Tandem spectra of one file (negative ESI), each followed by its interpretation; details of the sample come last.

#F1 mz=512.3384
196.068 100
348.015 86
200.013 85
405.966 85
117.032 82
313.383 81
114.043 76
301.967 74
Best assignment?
Not annotated. Energy setting: 27.5.

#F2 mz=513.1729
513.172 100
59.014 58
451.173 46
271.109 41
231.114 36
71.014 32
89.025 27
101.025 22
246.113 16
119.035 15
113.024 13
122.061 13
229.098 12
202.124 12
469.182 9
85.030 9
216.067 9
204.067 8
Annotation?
The ion is C22H29N2O12-. Energy setting: 27.5.
Peaks:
  m/z 59.014 C2H3O2-
  m/z 71.014 C3H3O2-
  m/z 85.030 C4H5O2-
  m/z 89.025 C3H5O3-
  m/z 101.025 C4H5O3-
  m/z 113.024 C5H5O3-
  m/z 119.035 C4H7O4-
  m/z 122.061 C7H8NO-
  m/z 202.124 C13H16NO-
  m/z 204.067 C11H10NO3-
  m/z 216.067 C12H10NO3-
  m/z 229.098 C13H13N2O2-
  m/z 231.114 C13H15N2O2-
  m/z 246.113 C14H16NO3-
  m/z 271.109 C15H15N2O3-
  m/z 451.173 C21H27N2O9- (loss of CH2O3)
  m/z 469.182 C21H29N2O10- (loss of CO2)
  m/z 513.172 precursor

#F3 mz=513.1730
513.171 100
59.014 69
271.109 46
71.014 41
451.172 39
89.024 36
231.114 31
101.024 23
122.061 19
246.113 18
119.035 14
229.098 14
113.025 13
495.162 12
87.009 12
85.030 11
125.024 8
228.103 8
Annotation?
Likely formula C22H30N2O12 ([M-H]-, ion C22H29N2O12-). Energy setting: 27.5.
Peaks:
  m/z 59.014 C2H3O2-
  m/z 71.014 C3H3O2-
  m/z 85.030 C4H5O2-
  m/z 87.009 C3H3O3-
  m/z 89.024 C3H5O3-
  m/z 101.024 C4H5O3-
  m/z 113.025 C5H5O3-
  m/z 119.035 C4H7O4-
  m/z 122.061 C7H8NO-
  m/z 125.024 C6H5O3-
  m/z 228.103 C14H14NO2-
  m/z 229.098 C13H13N2O2-
  m/z 231.114 C13H15N2O2-
  m/z 246.113 C14H16NO3-
  m/z 271.109 C15H15N2O3-
  m/z 451.172 C21H27N2O9- (loss of CH2O3)
  m/z 495.162 C22H27N2O11- (loss of H2O)
  m/z 513.171 precursor

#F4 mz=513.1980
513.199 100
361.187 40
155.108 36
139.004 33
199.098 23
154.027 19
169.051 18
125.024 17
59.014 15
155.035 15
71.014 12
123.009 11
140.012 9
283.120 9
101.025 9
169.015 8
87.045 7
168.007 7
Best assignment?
The ion is C24H33O12-. Energy setting: 27.5.
Peaks:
  m/z 59.014 C2H3O2-
  m/z 71.014 C3H3O2-
  m/z 87.045 C4H7O2-
  m/z 101.025 C4H5O3-
  m/z 125.024 C6H5O3-
  m/z 140.012 C6H4O4-•
  m/z 154.027 C7H6O4-•
  m/z 155.035 C7H7O4-
  m/z 155.108 C9H15O2-
  m/z 168.007 C7H4O5-•
  m/z 169.015 C7H5O5-
  m/z 169.051 C8H9O4-
  m/z 199.098 C10H15O4-
  m/z 283.120 C14H19O6-
  m/z 361.187 C17H29O8-
  m/z 513.199 precursor

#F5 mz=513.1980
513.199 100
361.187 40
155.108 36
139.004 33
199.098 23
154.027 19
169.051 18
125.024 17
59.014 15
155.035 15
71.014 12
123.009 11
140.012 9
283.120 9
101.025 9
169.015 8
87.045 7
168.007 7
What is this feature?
The ion is C24H33O12-. Energy setting: 27.5.
Peaks:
  m/z 59.014 C2H3O2-
  m/z 71.014 C3H3O2-
  m/z 87.045 C4H7O2-
  m/z 101.025 C4H5O3-
  m/z 125.024 C6H5O3-
  m/z 140.012 C6H4O4-•
  m/z 154.027 C7H6O4-•
  m/z 155.035 C7H7O4-
  m/z 155.108 C9H15O2-
  m/z 168.007 C7H4O5-•
  m/z 169.015 C7H5O5-
  m/z 169.051 C8H9O4-
  m/z 199.098 C10H15O4-
  m/z 283.120 C14H19O6-
  m/z 361.187 C17H29O8-
  m/z 513.199 precursor

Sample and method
Study organism: Callistemon rigidus
Instrument: Q Exactive
Study: Reference metabolome of Callistemon rigidus, several tissues, redundant spectra removed
